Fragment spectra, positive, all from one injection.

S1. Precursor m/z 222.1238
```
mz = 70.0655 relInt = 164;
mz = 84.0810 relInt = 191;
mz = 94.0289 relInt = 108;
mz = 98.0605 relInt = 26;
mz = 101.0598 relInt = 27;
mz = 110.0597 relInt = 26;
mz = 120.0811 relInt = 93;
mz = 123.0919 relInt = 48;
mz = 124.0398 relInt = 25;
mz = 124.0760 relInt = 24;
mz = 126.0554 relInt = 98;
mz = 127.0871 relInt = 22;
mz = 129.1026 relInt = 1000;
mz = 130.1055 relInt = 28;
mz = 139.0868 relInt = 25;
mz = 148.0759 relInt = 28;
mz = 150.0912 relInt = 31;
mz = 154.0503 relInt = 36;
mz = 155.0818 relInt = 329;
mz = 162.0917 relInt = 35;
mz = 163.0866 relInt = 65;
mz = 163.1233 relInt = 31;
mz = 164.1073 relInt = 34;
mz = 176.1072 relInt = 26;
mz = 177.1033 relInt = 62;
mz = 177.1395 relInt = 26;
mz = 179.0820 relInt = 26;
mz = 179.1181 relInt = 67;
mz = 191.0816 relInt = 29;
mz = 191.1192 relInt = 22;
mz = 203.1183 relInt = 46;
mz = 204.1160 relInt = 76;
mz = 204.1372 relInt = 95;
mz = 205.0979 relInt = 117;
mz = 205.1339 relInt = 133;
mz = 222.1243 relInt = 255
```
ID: The ion is C11H16N3O2+. Retention 2.1 min.
Annotated peaks: 70.0655 C4H8N+ | 84.0810 C5H10N+ | 94.0289 C5H4NO+ | 120.0811 C8H10N+ | 123.0919 C7H11N2+ | 126.0554 C6H8NO2+ | 129.1026 C6H13N2O+ | 155.0818 C7H11N2O2+ | 163.0866 C9H11N2O+ | 177.1033 C10H13N2O+ | 179.1181 C10H15N2O+ | 205.0979 C11H13N2O2+ | 222.1243 C11H16N3O2+ (precursor)

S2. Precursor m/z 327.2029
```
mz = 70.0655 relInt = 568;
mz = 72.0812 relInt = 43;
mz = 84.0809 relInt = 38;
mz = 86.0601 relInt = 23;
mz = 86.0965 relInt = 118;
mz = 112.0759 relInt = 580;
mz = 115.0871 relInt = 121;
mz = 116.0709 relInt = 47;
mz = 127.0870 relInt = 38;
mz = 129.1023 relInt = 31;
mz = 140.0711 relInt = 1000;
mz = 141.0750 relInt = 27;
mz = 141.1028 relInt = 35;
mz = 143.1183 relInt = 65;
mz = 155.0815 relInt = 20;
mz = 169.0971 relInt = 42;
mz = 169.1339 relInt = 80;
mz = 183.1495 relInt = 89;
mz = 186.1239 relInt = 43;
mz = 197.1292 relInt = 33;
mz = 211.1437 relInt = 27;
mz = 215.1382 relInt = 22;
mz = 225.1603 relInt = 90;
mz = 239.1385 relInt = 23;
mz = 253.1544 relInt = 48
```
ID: Ion C15H27N4O4+, likely [M+H]+ of C15H26N4O4; structure open. Likely class: Polypeptides. Retention 2.1 min.
Annotated peaks: 70.0655 C4H8N+ | 72.0812 C4H10N+ | 86.0965 C5H12N+ | 112.0759 C6H10NO+ | 115.0871 C5H11N2O+ | 116.0709 C5H10NO2+ | 140.0711 C7H10NO2+ | 143.1183 C7H15N2O+ | 169.0971 C8H13N2O2+ | 169.1339 C9H17N2O+ | 183.1495 C10H19N2O+ | 186.1239 C8H16N3O2+ | 225.1603 C12H21N2O2+ | 253.1544 C13H21N2O3+

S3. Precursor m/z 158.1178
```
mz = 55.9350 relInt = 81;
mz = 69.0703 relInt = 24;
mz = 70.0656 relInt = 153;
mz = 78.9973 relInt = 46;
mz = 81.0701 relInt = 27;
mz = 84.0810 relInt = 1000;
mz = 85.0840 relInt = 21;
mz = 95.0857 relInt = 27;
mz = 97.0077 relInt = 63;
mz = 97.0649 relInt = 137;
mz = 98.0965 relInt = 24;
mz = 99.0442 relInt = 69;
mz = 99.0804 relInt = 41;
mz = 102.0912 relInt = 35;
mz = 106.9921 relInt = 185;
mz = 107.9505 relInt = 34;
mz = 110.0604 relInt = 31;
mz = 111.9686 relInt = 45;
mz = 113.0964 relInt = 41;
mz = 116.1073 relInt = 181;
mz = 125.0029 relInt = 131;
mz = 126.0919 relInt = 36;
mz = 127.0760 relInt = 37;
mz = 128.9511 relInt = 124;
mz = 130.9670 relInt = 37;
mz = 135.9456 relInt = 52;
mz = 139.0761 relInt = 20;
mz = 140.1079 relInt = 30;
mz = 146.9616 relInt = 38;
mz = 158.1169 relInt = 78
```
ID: The ion is C8H16NO2+. Retention 2.1 min.
Annotated peaks: 70.0656 C4H8N+ | 84.0810 C5H10N+ | 97.0649 C6H9O+ | 99.0442 C5H7O2+ | 99.0804 C6H11O+ | 113.0964 C7H13O+ | 116.1073 C6H14NO+ | 158.1169 C8H16NO2+ (precursor)

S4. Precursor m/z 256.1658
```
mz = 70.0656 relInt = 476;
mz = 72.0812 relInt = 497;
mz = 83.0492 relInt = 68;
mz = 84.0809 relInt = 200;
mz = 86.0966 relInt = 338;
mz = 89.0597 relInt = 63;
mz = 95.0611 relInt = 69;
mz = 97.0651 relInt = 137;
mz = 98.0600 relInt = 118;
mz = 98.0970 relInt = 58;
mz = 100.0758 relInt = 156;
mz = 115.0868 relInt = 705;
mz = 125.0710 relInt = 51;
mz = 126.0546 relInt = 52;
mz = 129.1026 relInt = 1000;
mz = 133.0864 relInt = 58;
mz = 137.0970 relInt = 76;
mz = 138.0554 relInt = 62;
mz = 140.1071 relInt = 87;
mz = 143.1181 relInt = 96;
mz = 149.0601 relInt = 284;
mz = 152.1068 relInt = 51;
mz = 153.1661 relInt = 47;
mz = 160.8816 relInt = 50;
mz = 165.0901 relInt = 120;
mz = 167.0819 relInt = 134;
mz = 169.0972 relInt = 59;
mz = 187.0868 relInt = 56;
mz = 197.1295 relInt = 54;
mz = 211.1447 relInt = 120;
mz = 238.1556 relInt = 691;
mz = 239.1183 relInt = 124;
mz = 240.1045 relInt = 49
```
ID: Ion C12H22N3O3+, likely [M+H]+ of C12H21N3O3; structure open. Retention 2.2 min.
Annotated peaks: 70.0656 C4H8N+ | 72.0812 C4H10N+ | 83.0492 C5H7O+ | 84.0809 C5H10N+ | 86.0966 C5H12N+ | 95.0611 C5H7N2+ | 97.0651 C6H9O+ | 98.0600 C5H8NO+ | 98.0970 C6H12N+ | 100.0758 C5H10NO+ | 115.0868 C5H11N2O+ | 125.0710 C6H9N2O+ | 126.0546 C6H8NO2+ | 129.1026 C6H13N2O+ | 137.0970 C9H13O+ | 138.0554 C7H8NO2+ | 140.1071 C8H14NO+ | 143.1181 C7H15N2O+ | 149.0601 C9H9O2+ | 152.1068 C9H14NO+ | 165.0901 C8H11N3O+• | 167.0819 C8H11N2O2+ | 169.0972 C8H13N2O2+ | 197.1295 C10H17N2O2+ | 211.1447 C11H19N2O2+ | 238.1556 C12H20N3O2+

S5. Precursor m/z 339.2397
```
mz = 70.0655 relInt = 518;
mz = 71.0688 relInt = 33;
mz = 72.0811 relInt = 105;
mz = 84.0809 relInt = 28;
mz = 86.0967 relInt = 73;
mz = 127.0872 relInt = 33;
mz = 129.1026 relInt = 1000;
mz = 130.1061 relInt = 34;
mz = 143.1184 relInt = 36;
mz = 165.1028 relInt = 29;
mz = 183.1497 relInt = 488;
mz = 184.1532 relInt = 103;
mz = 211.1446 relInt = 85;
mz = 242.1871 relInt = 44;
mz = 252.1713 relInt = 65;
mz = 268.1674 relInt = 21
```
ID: Ion C17H31N4O3+, likely [M+H]+ of C17H30N4O3; structure open. Likely class: Carboxylic acids and derivatives. Retention 2.2 min.
Annotated peaks: 70.0655 C4H8N+ | 72.0811 C4H10N+ | 86.0967 C5H12N+ | 129.1026 C6H13N2O+ | 183.1497 C10H19N2O+ | 211.1446 C11H19N2O2+ | 242.1871 C12H24N3O2+ | 252.1713 C13H22N3O2+

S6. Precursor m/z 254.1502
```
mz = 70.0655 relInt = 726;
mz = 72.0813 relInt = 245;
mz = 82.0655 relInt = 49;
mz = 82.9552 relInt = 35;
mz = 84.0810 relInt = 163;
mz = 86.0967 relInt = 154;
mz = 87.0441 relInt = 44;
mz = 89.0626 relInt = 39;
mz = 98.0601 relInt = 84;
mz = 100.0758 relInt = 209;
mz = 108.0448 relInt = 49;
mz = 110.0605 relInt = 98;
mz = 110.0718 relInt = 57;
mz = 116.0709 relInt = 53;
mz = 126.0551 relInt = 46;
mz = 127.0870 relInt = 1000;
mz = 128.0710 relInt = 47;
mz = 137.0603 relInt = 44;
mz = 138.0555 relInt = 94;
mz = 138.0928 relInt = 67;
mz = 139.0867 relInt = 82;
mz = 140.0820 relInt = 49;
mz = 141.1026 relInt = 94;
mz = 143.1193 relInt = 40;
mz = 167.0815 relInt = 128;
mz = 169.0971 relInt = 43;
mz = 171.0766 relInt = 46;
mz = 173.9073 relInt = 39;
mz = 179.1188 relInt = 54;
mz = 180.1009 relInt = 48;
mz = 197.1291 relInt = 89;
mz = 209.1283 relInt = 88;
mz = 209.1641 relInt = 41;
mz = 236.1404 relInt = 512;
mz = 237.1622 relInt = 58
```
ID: Ion C12H20N3O3+, likely [M+H]+ of C12H19N3O3; structure open. Retention 2.2 min.
Annotated peaks: 70.0655 C4H8N+ | 72.0813 C4H10N+ | 82.0655 C5H8N+ | 84.0810 C5H10N+ | 86.0967 C5H12N+ | 87.0441 C4H7O2+ | 98.0601 C5H8NO+ | 100.0758 C5H10NO+ | 108.0448 C6H6NO+ | 110.0605 C6H8NO+ | 110.0718 C5H8N3+ | 116.0709 C5H10NO2+ | 126.0551 C6H8NO2+ | 127.0870 C6H11N2O+ | 128.0710 C6H10NO2+ | 137.0603 C8H9O2+ | 138.0555 C7H8NO2+ | 139.0867 C7H11N2O+ | 140.0820 C6H10N3O+ | 141.1026 C7H13N2O+ | 167.0815 C8H11N2O2+ | 169.0971 C8H13N2O2+ | 171.0766 C7H11N2O3+ | 179.1188 C10H15N2O+ | 197.1291 C10H17N2O2+ | 209.1283 C11H17N2O2+ | 236.1404 C12H18N3O2+

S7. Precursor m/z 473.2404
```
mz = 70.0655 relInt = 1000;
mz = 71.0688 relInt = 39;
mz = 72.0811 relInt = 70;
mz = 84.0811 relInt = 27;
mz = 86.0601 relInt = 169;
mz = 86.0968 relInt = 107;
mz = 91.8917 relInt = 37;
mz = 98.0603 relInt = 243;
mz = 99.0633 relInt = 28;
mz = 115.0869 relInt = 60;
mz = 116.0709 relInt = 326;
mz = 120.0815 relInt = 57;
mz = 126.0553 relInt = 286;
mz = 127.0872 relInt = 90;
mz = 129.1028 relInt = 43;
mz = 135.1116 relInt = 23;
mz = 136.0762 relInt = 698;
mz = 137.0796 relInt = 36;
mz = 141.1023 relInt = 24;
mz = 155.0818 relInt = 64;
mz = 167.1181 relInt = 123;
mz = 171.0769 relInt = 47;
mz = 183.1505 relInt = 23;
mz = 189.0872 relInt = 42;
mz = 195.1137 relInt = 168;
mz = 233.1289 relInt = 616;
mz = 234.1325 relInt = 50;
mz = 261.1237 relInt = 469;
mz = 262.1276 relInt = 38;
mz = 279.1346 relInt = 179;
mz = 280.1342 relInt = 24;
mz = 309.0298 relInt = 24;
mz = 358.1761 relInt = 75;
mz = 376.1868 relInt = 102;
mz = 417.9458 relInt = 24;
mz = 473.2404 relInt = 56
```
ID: Ion C24H33N4O6+, likely [M+H]+ of C24H32N4O6; structure open. Likely class: Polypeptides. Retention 2.2 min.
Annotated peaks: 70.0655 C4H8N+ | 72.0811 C4H10N+ | 86.0601 C4H8NO+ | 86.0968 C5H12N+ | 98.0603 C5H8NO+ | 115.0869 C5H11N2O+ | 116.0709 C5H10NO2+ | 120.0815 C8H10N+ | 126.0553 C6H8NO2+ | 127.0872 C6H11N2O+ | 129.1028 C6H13N2O+ | 136.0762 C8H10NO+ | 155.0818 C7H11N2O2+ | 167.1181 C9H15N2O+ | 171.0769 C7H11N2O3+ | 189.0872 C7H13N2O4+ | 195.1137 C10H15N2O2+ | 233.1289 C13H17N2O2+ | 261.1237 C14H17N2O3+ | 279.1346 C14H19N2O4+ | 358.1761 C19H24N3O4+ | 376.1868 C19H26N3O5+ | 473.2404 C24H33N4O6+ (precursor)
Structure candidates for C24H32N4O6 [M+H]+, most likely first: O=C(O)C1CCCN1C(=O)C(Cc1ccc(O)cc1)NC(=O)C1CCCN1C(=O)C1CCCN1 (in silico) 0.13 | something else 0.87

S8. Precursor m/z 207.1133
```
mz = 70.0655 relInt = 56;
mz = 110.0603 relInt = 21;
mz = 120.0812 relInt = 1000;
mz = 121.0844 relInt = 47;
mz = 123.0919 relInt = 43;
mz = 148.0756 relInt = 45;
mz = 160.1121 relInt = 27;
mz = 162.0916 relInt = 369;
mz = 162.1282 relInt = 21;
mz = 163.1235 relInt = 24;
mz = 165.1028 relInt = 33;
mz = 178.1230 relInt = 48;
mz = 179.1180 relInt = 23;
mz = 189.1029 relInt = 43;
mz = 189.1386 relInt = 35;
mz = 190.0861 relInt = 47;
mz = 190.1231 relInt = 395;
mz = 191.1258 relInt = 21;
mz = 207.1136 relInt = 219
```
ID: The ion is C11H15N2O2+. Retention 2.2 min.
Annotated peaks: 70.0655 C4H8N+ | 120.0812 C8H10N+ | 123.0919 C7H11N2+ | 148.0756 C9H10NO+ | 162.0916 C10H12NO+ | 189.1029 C11H13N2O+ | 190.0861 C11H12NO2+ | 207.1136 C11H15N2O2+ (precursor)
Structure candidates for C11H14N2O2 [M+H]+, most likely first: 2-acetamido-3-phenylpropanamide, CC(=O)NC(Cc1ccccc1)C(N)=O 0.11 | something else 0.89

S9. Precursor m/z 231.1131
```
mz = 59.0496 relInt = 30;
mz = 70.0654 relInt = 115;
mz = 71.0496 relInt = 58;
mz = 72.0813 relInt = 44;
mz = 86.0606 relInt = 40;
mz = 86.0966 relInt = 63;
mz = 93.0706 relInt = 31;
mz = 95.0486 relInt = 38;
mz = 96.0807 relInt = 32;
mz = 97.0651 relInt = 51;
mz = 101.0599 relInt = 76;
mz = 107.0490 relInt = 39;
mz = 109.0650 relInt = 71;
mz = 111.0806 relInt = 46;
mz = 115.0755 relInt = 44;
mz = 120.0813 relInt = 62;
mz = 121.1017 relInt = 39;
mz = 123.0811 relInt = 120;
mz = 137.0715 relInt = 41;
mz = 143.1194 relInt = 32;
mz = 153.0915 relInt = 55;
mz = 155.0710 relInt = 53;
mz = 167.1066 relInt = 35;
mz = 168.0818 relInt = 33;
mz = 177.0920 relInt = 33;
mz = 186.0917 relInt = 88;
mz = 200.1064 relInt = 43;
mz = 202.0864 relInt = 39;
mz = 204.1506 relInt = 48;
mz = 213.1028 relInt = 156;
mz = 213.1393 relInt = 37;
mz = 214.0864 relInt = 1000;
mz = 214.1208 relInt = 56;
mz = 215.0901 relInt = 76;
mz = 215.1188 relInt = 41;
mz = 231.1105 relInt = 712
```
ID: Not annotated. Retention 2.2 min.

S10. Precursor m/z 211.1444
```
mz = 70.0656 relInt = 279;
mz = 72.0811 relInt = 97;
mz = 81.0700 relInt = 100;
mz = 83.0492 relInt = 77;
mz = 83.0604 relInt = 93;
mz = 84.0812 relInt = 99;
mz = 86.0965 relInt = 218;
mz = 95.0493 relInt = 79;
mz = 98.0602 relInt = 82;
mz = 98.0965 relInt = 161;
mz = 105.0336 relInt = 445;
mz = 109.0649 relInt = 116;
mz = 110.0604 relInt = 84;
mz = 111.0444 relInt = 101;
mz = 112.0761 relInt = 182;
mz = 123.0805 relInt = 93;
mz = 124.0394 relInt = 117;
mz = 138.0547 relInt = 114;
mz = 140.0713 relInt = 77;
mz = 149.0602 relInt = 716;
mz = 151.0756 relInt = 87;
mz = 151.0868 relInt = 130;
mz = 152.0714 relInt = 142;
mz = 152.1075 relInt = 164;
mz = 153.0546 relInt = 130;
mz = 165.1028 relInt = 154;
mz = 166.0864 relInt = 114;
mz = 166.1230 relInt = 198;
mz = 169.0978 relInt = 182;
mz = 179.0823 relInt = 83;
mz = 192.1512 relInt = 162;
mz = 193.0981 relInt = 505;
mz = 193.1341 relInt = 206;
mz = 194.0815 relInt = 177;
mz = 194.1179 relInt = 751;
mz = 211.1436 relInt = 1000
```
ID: The ion is C11H19N2O2+. Retention 2.2 min.
Annotated peaks: 70.0656 C4H8N+ | 72.0811 C4H10N+ | 81.0700 C6H9+ | 83.0492 C5H7O+ | 83.0604 C4H7N2+ | 84.0812 C5H10N+ | 86.0965 C5H12N+ | 95.0493 C6H7O+ | 98.0602 C5H8NO+ | 98.0965 C6H12N+ | 105.0336 C7H5O+ | 109.0649 C7H9O+ | 110.0604 C6H8NO+ | 111.0444 C6H7O2+ | 112.0761 C6H10NO+ | 123.0805 C8H11O+ | 124.0394 C6H6NO2+ | 138.0547 C7H8NO2+ | 140.0713 C7H10NO2+ | 151.0756 C9H11O2+ | 151.0868 C8H11N2O+ | 152.0714 C8H10NO2+ | 152.1075 C9H14NO+ | 165.1028 C9H13N2O+ | 166.0864 C9H12NO2+ | 166.1230 C10H16NO+ | 169.0978 C8H13N2O2+ | 193.1341 C11H17N2O+ | 194.1179 C11H16NO2+ | 211.1436 C11H19N2O2+ (precursor)

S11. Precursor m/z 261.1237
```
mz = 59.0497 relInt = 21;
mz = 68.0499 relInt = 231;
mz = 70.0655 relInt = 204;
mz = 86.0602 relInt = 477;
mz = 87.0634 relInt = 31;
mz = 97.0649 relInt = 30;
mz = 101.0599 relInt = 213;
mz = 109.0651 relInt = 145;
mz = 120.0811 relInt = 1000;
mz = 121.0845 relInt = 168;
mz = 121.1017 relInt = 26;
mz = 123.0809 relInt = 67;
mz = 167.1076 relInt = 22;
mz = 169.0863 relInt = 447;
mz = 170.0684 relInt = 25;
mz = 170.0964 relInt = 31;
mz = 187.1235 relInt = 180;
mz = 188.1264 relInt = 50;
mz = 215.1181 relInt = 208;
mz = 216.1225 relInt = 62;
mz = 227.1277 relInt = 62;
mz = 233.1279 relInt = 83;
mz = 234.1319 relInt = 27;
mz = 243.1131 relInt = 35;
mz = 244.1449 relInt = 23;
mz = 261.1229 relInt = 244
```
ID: The ion is C14H17N2O3+. Likely class: Carboxylic acids and derivatives. May be an in-source fragment of S7. Retention 2.2 min.
Annotated peaks: 68.0499 C4H6N+ | 70.0655 C4H8N+ | 86.0602 C4H8NO+ | 101.0599 C5H9O2+ | 109.0651 C7H9O+ | 120.0811 C8H10N+ | 123.0809 C8H11O+ | 169.0863 C9H13O3+ | 187.1235 C12H15N2+ | 215.1181 C13H15N2O+ | 261.1229 C14H17N2O3+ (precursor)

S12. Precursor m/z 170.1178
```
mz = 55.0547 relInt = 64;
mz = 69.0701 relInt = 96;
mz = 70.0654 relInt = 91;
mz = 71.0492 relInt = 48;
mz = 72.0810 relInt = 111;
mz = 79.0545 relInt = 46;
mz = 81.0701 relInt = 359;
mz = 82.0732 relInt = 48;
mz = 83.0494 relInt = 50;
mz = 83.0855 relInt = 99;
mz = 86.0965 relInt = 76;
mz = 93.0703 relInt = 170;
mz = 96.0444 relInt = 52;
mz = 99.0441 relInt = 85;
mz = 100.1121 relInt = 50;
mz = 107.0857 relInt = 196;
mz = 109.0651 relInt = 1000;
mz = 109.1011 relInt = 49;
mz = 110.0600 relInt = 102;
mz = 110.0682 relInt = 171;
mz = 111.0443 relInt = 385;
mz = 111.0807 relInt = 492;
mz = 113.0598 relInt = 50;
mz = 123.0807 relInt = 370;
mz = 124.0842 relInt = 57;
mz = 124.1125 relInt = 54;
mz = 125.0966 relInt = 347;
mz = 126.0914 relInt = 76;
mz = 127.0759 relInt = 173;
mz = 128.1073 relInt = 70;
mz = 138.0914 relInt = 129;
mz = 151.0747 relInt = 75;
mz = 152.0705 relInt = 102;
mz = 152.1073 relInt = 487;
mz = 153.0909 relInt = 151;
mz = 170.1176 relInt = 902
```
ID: The ion is C9H16NO2+. Retention 2.2 min.
Annotated peaks: 55.0547 C4H7+ | 69.0701 C5H9+ | 70.0654 C4H8N+ | 71.0492 C4H7O+ | 72.0810 C4H10N+ | 79.0545 C6H7+ | 81.0701 C6H9+ | 83.0494 C5H7O+ | 83.0855 C6H11+ | 86.0965 C5H12N+ | 93.0703 C7H9+ | 96.0444 C5H6NO+ | 99.0441 C5H7O2+ | 100.1121 C6H14N+ | 107.0857 C8H11+ | 109.0651 C7H9O+ | 109.1011 C8H13+ | 110.0600 C6H8NO+ | 111.0443 C6H7O2+ | 111.0807 C7H11O+ | 113.0598 C6H9O2+ | 123.0807 C8H11O+ | 124.1125 C8H14N+ | 125.0966 C8H13O+ | 126.0914 C7H12NO+ | 127.0759 C7H11O2+ | 128.1073 C7H14NO+ | 138.0914 C8H12NO+ | 152.1073 C9H14NO+ | 153.0909 C9H13O2+ | 170.1176 C9H16NO2+ (precursor)

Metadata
Source: Homo sapiens
Acquired on: Q Exactive
Sample metadata: treatment: peroxymonosulfate bleaching; method: C18 LC-MS/MS positive mode DDA, Q Exactive; material: tooth crown (enamel and dentin)
Data set: phase 3 300 human teeth samples
MassIVE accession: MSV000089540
